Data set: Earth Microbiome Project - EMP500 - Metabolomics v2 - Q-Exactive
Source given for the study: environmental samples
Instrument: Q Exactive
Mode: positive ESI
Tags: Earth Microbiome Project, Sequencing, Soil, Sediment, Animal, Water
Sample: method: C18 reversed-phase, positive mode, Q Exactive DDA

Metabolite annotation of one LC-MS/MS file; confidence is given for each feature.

Scan(id=1, rt_sec=36, prec_mz=283.2017, z="1+", moz=[51.0132, 84.0810, 86.0967, 110.0966, 130.0862, 150.0917, 154.1229, 204.1752, 220.1702, 238.1795, 265.1920, 283.2017], relInt=[43, 999, 59, 142, 255, 45, 252, 115, 82, 159, 144, 798], annotation=["", "C5H10N+", "C5H12N+", "C7H12N+", "C6H12NO2+", "C9H12NO+", "C9H16NO+", "C14H22N+ (loss of CH5NO3)", "C14H22NO+ (loss of CH5NO2)", "C14H24NO2+ (loss of CH3NO)", "C15H25N2O2+ (loss of H2O)", "C15H27N2O3+ (precursor)"])
Result: Best ion formula, uncertain: C15H27N2O3+. Another ion of the same compound would help confirm this. (p = 0.65)

Scan(id=2, rt_sec=36, prec_mz=240.1707, z="1+", moz=[60.0561, 86.0711, 94.0650, 109.1013, 111.0805, 112.0509, 137.0954, 149.0604, 155.1065, 198.1491, 222.1239, 222.1603, 228.7648, 240.1712], relInt=[242, 31, 37, 55, 81, 52, 41, 57, 387, 38, 98, 64, 32, 999], annotation=["", "C3H8N3+", "C6H8N+", "C8H13+", "C7H11O+", "C4H6N3O+", "C9H13O+", "", "C9H15O2+ (loss of C3H7N3)", "C11H20NO2+ (loss of CH2N2)", "", "C12H20N3O+ (loss of H2O)", "", "C12H22N3O2+ (precursor)"])
Result: C12H22N3O2+; most likely C12H21N3O2 as [M+H]+. No structure assigned. (p = 0.72)

Scan(id=3, rt_sec=37, prec_mz=238.1188, z="1+", moz=[60.0561, 63.0673, 88.0506, 147.0444, 151.0750, 179.0703, 218.1361, 220.1069, 235.7997, 238.1184], relInt=[999, 42, 531, 106, 93, 272, 61, 96, 56, 785], annotation=["", "", "", "C9H7O2+ (loss of C2H9N3O)", "C9H11O2+ (loss of C2H5N3O)", "C10H11O3+ (loss of CH5N3)", "", "", "", "C11H16N3O3+ (precursor)"])
Result: C11H16N3O3+; most likely C11H15N3O3 as [M+H]+. No structure assigned. (p = 0.71)

Scan(id=4, rt_sec=40, prec_mz=180.1131, z="1+", moz=[67.0545, 74.0074, 98.0343, 121.0645, 122.0592, 130.9373, 138.0541, 138.0912, 145.0325, 162.1026, 163.0862, 174.9854, 180.1141], relInt=[21, 30, 57, 34, 28, 29, 29, 80, 29, 389, 52, 66, 999], annotation=["C5H7+", "", "C3H4N3O+ (loss of C6H10)", "C8H9O+ (loss of CH5N3)", "C7H8NO+ (loss of C2H6N2)", "", "", "C8H12NO+ (loss of CH2N2)", "", "C9H12N3+ (loss of H2O)", "C9H11N2O+ (loss of NH3)", "", "C9H14N3O+ (precursor)"])
Result: C9H14N3O+; most likely C9H13N3O as [M+H]+. No structure assigned. (p = 0.87)

Scan(id=5, rt_sec=40, prec_mz=151.1229, z="1+", moz=[68.9524, 81.0700, 91.0540, 95.0854, 105.0334, 105.0700, 106.0369, 107.0393, 108.0808, 109.0649, 123.0805, 133.0647, 134.0965, 151.1230], relInt=[89, 103, 145, 86, 128, 131, 102, 143, 999, 240, 149, 126, 889, 170], annotation=["", "C6H9+ (loss of C3H6N2)", "C7H7+ (loss of C2H8N2)", "C7H11+ (loss of C2H4N2)", "", "C8H9+ (loss of CH6N2)", "", "", "C7H10N+ (loss of C2H5N)", "", "", "", "C9H12N+ (loss of NH3)", "C9H15N2+ (precursor)"])
Result: C9H15N2+; most likely C9H14N2 as [M+H]+. No structure assigned. (p = 0.95)

Scan(id=6, rt_sec=40, prec_mz=226.1550, z="1+", moz=[60.0561, 76.0184, 84.0556, 84.0811, 85.0650, 123.0808, 163.1337, 184.1324, 208.1438, 226.1555], relInt=[999, 104, 85, 249, 529, 115, 92, 115, 480, 702], annotation=["", "", "C3H6N3+", "C5H10N+", "C5H9O+", "C8H11O+", "", "C10H18NO2+ (loss of CH2N2)", "C11H18N3O+ (loss of H2O)", "C11H20N3O2+ (precursor)"])
Result: C11H20N3O2+; most likely C11H19N3O2 as [M+H]+. No structure assigned. (p = 0.85).
Candidates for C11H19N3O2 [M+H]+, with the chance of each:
- C=CCCC(=O)NC(=N)NC(=O)CC(C)C: 0.50
- none of these: 0.50

Scan(id=7, rt_sec=43, prec_mz=202.1548, z="1+", moz=[57.0705, 60.0448, 60.0561, 62.0604, 84.0556, 85.0397, 85.0649, 102.0661, 102.0913, 123.1168, 170.1294, 178.9696, 184.1446, 202.1559], relInt=[41, 40, 201, 324, 36, 50, 82, 46, 999, 46, 32, 39, 65, 166], annotation=["C4H9+", "", "", "C2H8NO+", "", "C3H5N2O+", "C5H9O+", "C3H8N3O+", "C5H12NO+", "", "", "", "C9H18N3O+ (loss of H2O)", "C9H20N3O2+ (precursor)"])
Result: C9H20N3O2+; most likely C9H19N3O2 as [M+H]+. No structure assigned. (p = 0.87)

Scan(id=8, rt_sec=56, prec_mz=198.1598, z="1+", moz=[54.8953, 60.0561, 69.0450, 72.8926, 96.0559, 112.0505, 130.1228, 138.1278, 139.1116, 156.1388, 174.9855, 180.1131, 180.1495, 198.1600], relInt=[46, 538, 82, 49, 62, 55, 87, 110, 405, 79, 93, 83, 525, 999], annotation=["", "", "C3H5N2+", "", "C4H6N3+", "C4H6N3O+ (loss of C6H14)", "C7H16NO+ (loss of C3H4N2)", "C9H16N+ (loss of CH4N2O)", "C9H15O+ (loss of CH5N3)", "C9H18NO+ (loss of CH2N2)", "", "", "C10H18N3+ (loss of H2O)", "C10H20N3O+ (precursor)"])
Result: Best ion formula, uncertain: C10H20N3O+. (p = 0.68)

Scan(id=9, rt_sec=59, prec_mz=165.1386, z="1+", moz=[70.0654, 95.0494, 95.0855, 107.0490, 119.0856, 122.0964, 123.0804, 133.0281, 137.0959, 141.9698, 142.9669, 147.0803, 148.1120, 165.1386], relInt=[42, 46, 74, 40, 95, 994, 114, 56, 95, 49, 59, 69, 999, 489], annotation=["C4H8N+ (loss of C6H9N)", "", "C7H11+ (loss of C3H6N2)", "", "C9H11+ (loss of CH6N2)", "C8H12N+ (loss of C2H5N)", "", "", "", "", "", "", "C10H14N+ (loss of NH3)", "C10H17N2+ (precursor)"])
Result: Ion formula C10H17N2+; adduct and structure open. (p = 0.99)

Scan(id=10, rt_sec=67, prec_mz=202.1549, z="1+", moz=[60.0561, 62.0604, 81.0701, 97.1014, 99.0804, 102.0913, 107.0857, 125.0962, 143.1065, 184.1448, 202.1552], relInt=[999, 44, 90, 27, 66, 130, 32, 23, 57, 21, 90], annotation=["", "", "C6H9+", "", "C6H11O+", "C5H12NO+", "", "", "C8H15O2+ (loss of CH5N3)", "", "C9H20N3O2+ (precursor)"])
Result: C9H20N3O2+; most likely C9H19N3O2 as [M+H]+. No structure assigned. (p = 0.86)

Scan(id=11, rt_sec=67, prec_mz=228.1343, z="1+", moz=[60.0561, 95.0851, 100.0505, 124.1121, 146.1177, 164.1178, 166.1214, 166.1338, 168.1020, 169.0852, 182.1304, 184.1448, 210.1239, 228.1347], relInt=[495, 49, 48, 184, 685, 69, 50, 257, 48, 65, 77, 64, 771, 999], annotation=["", "C7H11+", "C3H6N3O+", "C8H14N+", "C7H16NO2+ (loss of C3H2N2O)", "C9H14N3+ (loss of CH2O2 + H2O)", "", "C9H16N3+ (loss of CH2O3)", "C9H14NO2+ (loss of CH4N2O)", "C9H13O3+ (loss of CH5N3)", "", "C9H18N3O+ (loss of CO2)", "C10H16N3O2+ (loss of H2O)", "C10H18N3O3+ (precursor)"])
Result: Ion formula C10H18N3O3+; adduct and structure open. (p = 0.99)

Scan(id=12, rt_sec=70, prec_mz=218.1500, z="1+", moz=[60.0449, 60.0561, 71.0858, 84.0557, 99.0806, 100.0506, 102.0662, 112.1120, 130.1225, 155.1176, 158.1176, 182.1285, 200.1392, 218.1500], relInt=[367, 528, 90, 783, 123, 277, 163, 205, 71, 120, 538, 141, 458, 999], annotation=["C2H6NO+", "", "C5H11+", "C3H6N3+", "C6H11O+", "C3H6N3O+", "C3H8N3O+", "C7H14N+", "C7H16NO+ (loss of C2H4N2O2)", "C8H15N2O+ (loss of CH5NO2)", "C8H16NO2+ (loss of CH4N2O)", "C9H16N3O+ (loss of 2 H2O)", "C9H18N3O2+ (loss of H2O)", "C9H20N3O3+ (precursor)"])
Result: Ion formula C9H20N3O3+; adduct and structure open. Likely class: Carboxylic acids and derivatives. (p = 1.00)

Scan(id=13, rt_sec=72, prec_mz=164.0822, z="1+", moz=[61.0401, 105.0335, 106.0368, 122.0601, 164.0816], relInt=[79, 999, 107, 58, 166], annotation=["", "C7H5O+ (loss of CH5N3)", "", "C7H8NO+ (loss of CH2N2)", "C8H10N3O+ (precursor)"])
Result: C8H10N3O+; most likely C8H9N3O as [M+H]+. No structure assigned. Likely class: Benzene and substituted derivatives. (p = 0.97).
Candidates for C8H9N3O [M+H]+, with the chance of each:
- N-(diaminomethylidene)benzamide, NC(N)=NC(=O)c1ccccc1: 0.48
- none of these: 0.52

Scan(id=14, rt_sec=73, prec_mz=111.0805, z="1+", moz=[55.0183, 55.0547, 65.0389, 69.0703, 69.9342, 70.9420, 83.0493, 83.0857, 88.0042, 88.9523, 91.0542, 93.0698, 95.0491, 111.0804], relInt=[345, 290, 113, 84, 90, 255, 110, 81, 136, 142, 171, 340, 123, 999], annotation=["C3H3O+ (loss of C4H8)", "C4H7+ (loss of C3H4O)", "C5H5+ (loss of C2H6O)", "C5H9+ (loss of C2H2O)", "", "", "C5H7O+ (loss of C2H4)", "C6H11+ (loss of CO)", "", "", "", "C7H9+ (loss of H2O)", "C6H7O+ (loss of CH4)", "C7H11O+ (precursor)"])
Result: Ion formula C7H11O+; adduct and structure open. (p = 1.00)

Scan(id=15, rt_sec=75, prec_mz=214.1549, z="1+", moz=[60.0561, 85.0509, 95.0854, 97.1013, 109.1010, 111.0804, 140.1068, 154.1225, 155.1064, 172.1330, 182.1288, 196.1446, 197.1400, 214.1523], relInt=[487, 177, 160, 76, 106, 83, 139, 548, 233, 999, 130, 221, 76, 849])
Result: Not annotated.

Scan(id=16, rt_sec=87, prec_mz=212.1391, z="1+", moz=[56.0499, 60.0561, 79.0543, 93.0698, 107.0856, 135.0801, 152.1070, 153.0910, 170.1174, 177.1024, 178.0859, 194.1290, 195.1126, 212.1393], relInt=[36, 47, 33, 148, 111, 151, 350, 89, 999, 44, 77, 41, 145, 711], annotation=["", "", "", "C7H9+", "C8H11+", "C9H11O+ (loss of CH7N3O)", "C9H14NO+ (loss of CH4N2O)", "C9H13O2+ (loss of CH5N3)", "C9H16NO2+ (loss of CH2N2)", "C10H13N2O+ (loss of H2O + NH3)", "", "C10H16N3O+ (loss of H2O)", "C10H15N2O2+ (loss of NH3)", "C10H18N3O2+ (precursor)"])
Result: Ion formula C10H18N3O2+; adduct and structure open. (p = 0.97)

Scan(id=17, rt_sec=92, prec_mz=129.0732, z="1+", moz=[55.0547, 56.9653, 67.0546, 69.0702, 69.9344, 73.0109, 87.0264, 93.0698, 95.0856, 97.0075, 105.9551, 111.0802, 123.9657, 129.0733], relInt=[64, 24, 132, 175, 41, 125, 999, 25, 419, 116, 54, 26, 55, 300], annotation=["C4H7+ (loss of C3H6S)", "", "C5H7+ (loss of C2H6S)", "C5H9+ (loss of C2H4S)", "", "C3H5S+ (loss of C4H8)", "C4H7S+ (loss of C3H6)", "", "C7H11+ (loss of H2S)", "", "", "", "", "C7H13S+ (precursor)"])
Result: Ion formula C7H13S+; adduct and structure open. (p = 1.00)

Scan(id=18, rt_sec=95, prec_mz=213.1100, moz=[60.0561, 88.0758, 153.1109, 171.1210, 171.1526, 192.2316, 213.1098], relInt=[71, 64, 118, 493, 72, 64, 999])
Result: Unknown.

Scan(id=19, rt_sec=98, prec_mz=198.1600, z="1+", moz=[60.0560, 71.0858, 72.0446, 83.0493, 83.0605, 128.0703, 138.1278, 139.1117, 156.1386, 170.1534, 174.9849, 180.1373, 180.1496, 181.1341], relInt=[581, 211, 195, 137, 147, 130, 999, 695, 477, 104, 107, 151, 158, 132], annotation=["", "C5H11+", "C3H6NO+", "C5H7O+", "C4H7N2+", "", "C9H16N+ (loss of CH4N2O)", "C9H15O+ (loss of CH5N3)", "C9H18NO+ (loss of CH2N2)", "", "", "", "C10H18N3+ (loss of H2O)", "C10H17N2O+ (loss of NH3)"])
Result: Ion formula C10H20N3O+; adduct and structure open. (p = 0.98)

Scan(id=20, rt_sec=106, prec_mz=226.1550, z="1+", moz=[60.0561, 78.1057, 79.0544, 107.0853, 108.0807, 131.0855, 141.1837, 148.1118, 149.0958, 166.1219, 184.1346, 208.1441, 226.1568], relInt=[999, 48, 101, 196, 58, 91, 51, 74, 130, 60, 52, 245, 280], annotation=["", "", "C6H7+", "C8H11+", "C7H10N+", "C10H11+ (loss of CH9N3O2)", "", "C10H14N+ (loss of CH6N2O2)", "C10H13O+ (loss of CH7N3O)", "C10H16NO+ (loss of CH4N2O)", "", "C11H18N3O+ (loss of H2O)", "C11H20N3O2+ (precursor)"])
Result: C11H20N3O2+; most likely C11H19N3O2 as [M+H]+. No structure assigned. (p = 0.77)

Scan(id=21, rt_sec=113, prec_mz=258.1814, z="1+", moz=[60.0561, 93.0696, 95.0489, 95.0855, 119.0861, 121.1012, 136.0866, 163.1118, 180.1383, 181.1223, 195.0571, 222.1599, 240.1708, 258.1813], relInt=[654, 25, 28, 25, 26, 50, 62, 63, 62, 85, 25, 107, 85, 999], annotation=["", "", "C6H7O+", "", "", "C9H13+", "C7H10N3+", "C11H15O+ (loss of CH9N3O2)", "C11H18NO+ (loss of CH6N2O2)", "C11H17O2+ (loss of CH7N3O)", "", "C12H20N3O+ (loss of 2 H2O)", "C12H22N3O2+ (loss of H2O)", "C12H24N3O3+ (precursor)"])
Result: Best ion formula, uncertain: C12H24N3O3+. (p = 0.64)

Scan(id=22, rt_sec=116, prec_mz=230.1499, z="1+", moz=[51.0380, 60.0561, 73.0222, 79.0546, 212.1394, 230.1508], relInt=[42, 999, 49, 64, 114, 422], annotation=["", "", "", "C6H7+", "C10H18N3O2+ (loss of H2O)", "C10H20N3O3+ (precursor)"])
Result: Best ion formula, uncertain: C10H20N3O3+. (p = 0.89).
Candidates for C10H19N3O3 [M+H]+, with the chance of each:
- CC1=CC(N=C(N)N)CC(C(O)CCO)O1: 0.14
- none of these: 0.86

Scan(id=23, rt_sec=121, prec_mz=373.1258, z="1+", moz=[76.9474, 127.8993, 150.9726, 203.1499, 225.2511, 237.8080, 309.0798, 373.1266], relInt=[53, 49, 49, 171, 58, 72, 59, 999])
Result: Unassigned.

Scan(id=24, rt_sec=128, prec_mz=239.1255, z="1+", moz=[71.0493, 109.0648, 165.8442, 221.1157, 239.1254], relInt=[29, 21, 26, 118, 999], annotation=["C4H7O+", "C7H9O+", "", "C11H18NaO3+ (loss of H2O)", "C11H20NaO4+ (precursor)"])
Result: Ion formula C11H20NaO4+; adduct and structure open. (p = 0.94)

Scan(id=25, rt_sec=128, prec_mz=228.1706, z="1+", moz=[56.0499, 60.0561, 109.1013, 123.1171, 140.1068, 154.1226, 168.0739, 168.1380, 179.0659, 186.1488, 196.1445, 210.0839, 210.1608, 228.1710], relInt=[56, 226, 77, 44, 49, 322, 108, 156, 75, 787, 75, 46, 94, 999], annotation=["C3H6N+", "", "C8H13+", "C9H15+", "C8H14NO+ (loss of C3H8N2O)", "C9H16NO+ (loss of C2H6N2O)", "", "C10H18NO+ (loss of CH4N2O)", "", "C10H20NO2+ (loss of CH2N2)", "C10H18N3O+ (loss of CH4O)", "", "C11H20N3O+ (loss of H2O)", "C11H22N3O2+ (precursor)"])
Result: Best ion formula, uncertain: C11H22N3O2+. (p = 0.62)

Scan(id=26, rt_sec=129, prec_mz=397.1469, z="1+", moz=[60.0561, 109.9891, 172.1330, 173.1371, 185.0410, 212.1078, 214.1550, 215.1572, 234.0863, 235.0937, 351.1185, 397.1461], relInt=[211, 23, 76, 42, 52, 32, 77, 94, 150, 194, 22, 999], annotation=["", "", "", "", "C6H10NaO5+", "", "", "", "C11H15NaO4+•", "C11H16NaO4+", "", "C17H26NaO9+ (precursor)"])
Result: C17H26NaO9+; most likely C17H26O9 as [M+Na]+. No structure assigned. (p = 0.99).
Candidates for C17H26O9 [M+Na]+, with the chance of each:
- Dihydrosyringin, COc1cc(CCCO)cc(OC)c1OC1OC(CO)C(O)C(O)C1O: 0.10
- none of these: 0.90

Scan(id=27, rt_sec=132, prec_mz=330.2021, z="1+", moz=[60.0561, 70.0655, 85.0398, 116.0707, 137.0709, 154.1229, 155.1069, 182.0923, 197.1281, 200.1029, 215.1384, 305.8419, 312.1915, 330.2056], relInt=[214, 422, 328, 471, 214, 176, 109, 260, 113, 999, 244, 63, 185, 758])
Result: Unknown.

Scan(id=28, rt_sec=133, prec_mz=282.1811, z="1+", moz=[60.0561, 70.0654, 81.0338, 97.0397, 116.0706, 124.1121, 167.1179, 191.0705, 219.1485, 222.0839, 223.0964, 250.1184, 264.0948, 282.1812], relInt=[73, 615, 119, 519, 375, 116, 999, 138, 77, 139, 188, 111, 188, 453], annotation=["", "C4H8N+", "C5H5O+", "C4H5N2O+", "C5H10NO2+", "C8H14N+", "C9H15N2O+", "", "C13H19N2O+ (loss of CH5NO2)", "", "", "", "", "C14H24N3O3+ (precursor)"])
Result: Best ion formula, uncertain: C14H24N3O3+. (p = 0.81)

Scan(id=29, rt_sec=133, prec_mz=311.1122, z="1+", moz=[182.0570, 191.0700, 192.0779, 197.0807, 206.0573, 209.0805, 220.0725, 221.0809, 223.0969, 236.0678, 249.0765, 251.0915, 275.0914, 293.1027], relInt=[241, 160, 191, 999, 375, 138, 146, 823, 218, 312, 144, 235, 199, 153], annotation=["C9H10O4+•", "C11H11O3+", "C11H12O3+•", "C10H13O4+", "C11H10O4+•", "C11H13O4+", "C12H12O4+•", "C12H13O4+ (loss of C3H6O3)", "C12H15O4+ (loss of C3H4O3)", "C12H12O5+•", "C13H13O5+ (loss of C2H6O2)", "C13H15O5+ (loss of C2H4O2)", "C15H15O5+ (loss of 2 H2O)", "C15H17O6+ (loss of H2O)"])
Result: Ion formula C15H19O7+; adduct and structure open. (p = 0.99)

Scan(id=30, rt_sec=134, prec_mz=244.1657, z="1+", moz=[60.0561, 79.0545, 93.0698, 102.0914, 107.0856, 112.0504, 123.1169, 125.0965, 135.0804, 153.0910, 184.1697, 208.1432, 226.1556, 244.1661], relInt=[999, 50, 119, 86, 156, 128, 47, 90, 204, 114, 80, 92, 147, 970], annotation=["", "C6H7+", "C7H9+", "C5H12NO+", "C8H11+", "C4H6N3O+", "C9H15+", "C8H13O+", "C9H11O+", "C9H13O2+ (loss of C2H9N3O)", "", "", "C11H20N3O2+ (loss of H2O)", "C11H22N3O3+ (precursor)"])
Result: Best ion formula, uncertain: C11H22N3O3+. (p = 0.64)

Scan(id=31, rt_sec=139, prec_mz=312.1917, z="1+", moz=[60.0561, 79.0543, 81.0702, 86.0713, 105.0701, 107.0855, 125.0962, 129.0544, 212.0787, 217.1229, 235.1326, 294.1830, 294.2158, 312.1917], relInt=[999, 49, 40, 39, 42, 343, 127, 39, 51, 32, 50, 27, 38, 326], annotation=["", "C6H7+", "", "", "C8H9+", "C8H11+", "C8H13O+", "", "", "", "C14H19O3+ (loss of CH7N3O)", "", "", "C15H26N3O4+ (precursor)"])
Result: Best ion formula, uncertain: C15H26N3O4+. (p = 0.51)

Scan(id=32, rt_sec=141, prec_mz=297.1907, z="1+", moz=[56.9660, 59.0495, 60.0561, 78.9442, 89.0597, 95.0490, 133.0860, 154.9443, 237.7366, 239.1262, 239.1492], relInt=[45, 107, 57, 48, 999, 54, 497, 51, 54, 66, 156], annotation=["", "C3H7O+", "", "", "C4H9O2+", "C6H7O+", "C6H13O3+", "", "", "", "C10H23O6+ (loss of C3H6O)"])
Result: C13H29O7+; most likely C13H28O7 as [M+H]+. No structure assigned. Likely class: Organooxygen compounds. (p = 0.95).
Candidates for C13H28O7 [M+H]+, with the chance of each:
- hexaethylene glycol monomethyl ether, COCCOCCOCCOCCOCCOCCO: 0.19
- CC(CO)OCCOCCOCCOCCOCCO (in silico): 0.11
- OCCCOCCOCCOCCOCCOCCO: 0.10
- CC(O)COCCOCCOCCOCCOCCO: 0.09
- none of these: 0.51

Scan(id=33, rt_sec=144, prec_mz=240.1706, z="1+", moz=[60.0560, 94.0652, 124.0869, 136.0869, 150.1024, 155.1068, 162.1281, 163.1113, 180.1382, 198.1484, 204.1496, 222.1240, 222.1604, 240.1708], relInt=[88, 327, 85, 654, 29, 41, 43, 35, 109, 44, 88, 27, 367, 999], annotation=["", "C6H8N+", "C6H10N3+", "C7H10N3+", "C8H12N3+ (loss of C4H10O2)", "C9H15O2+ (loss of C3H7N3)", "C11H16N+ (loss of CH6N2O2)", "C11H15O+ (loss of CH7N3O)", "C11H18NO+ (loss of CH4N2O)", "C11H20NO2+ (loss of CH2N2)", "C12H18N3+ (loss of 2 H2O)", "", "C12H20N3O+ (loss of H2O)", "C12H22N3O2+ (precursor)"])
Result: Ion formula C12H22N3O2+; adduct and structure open. (p = 0.97)
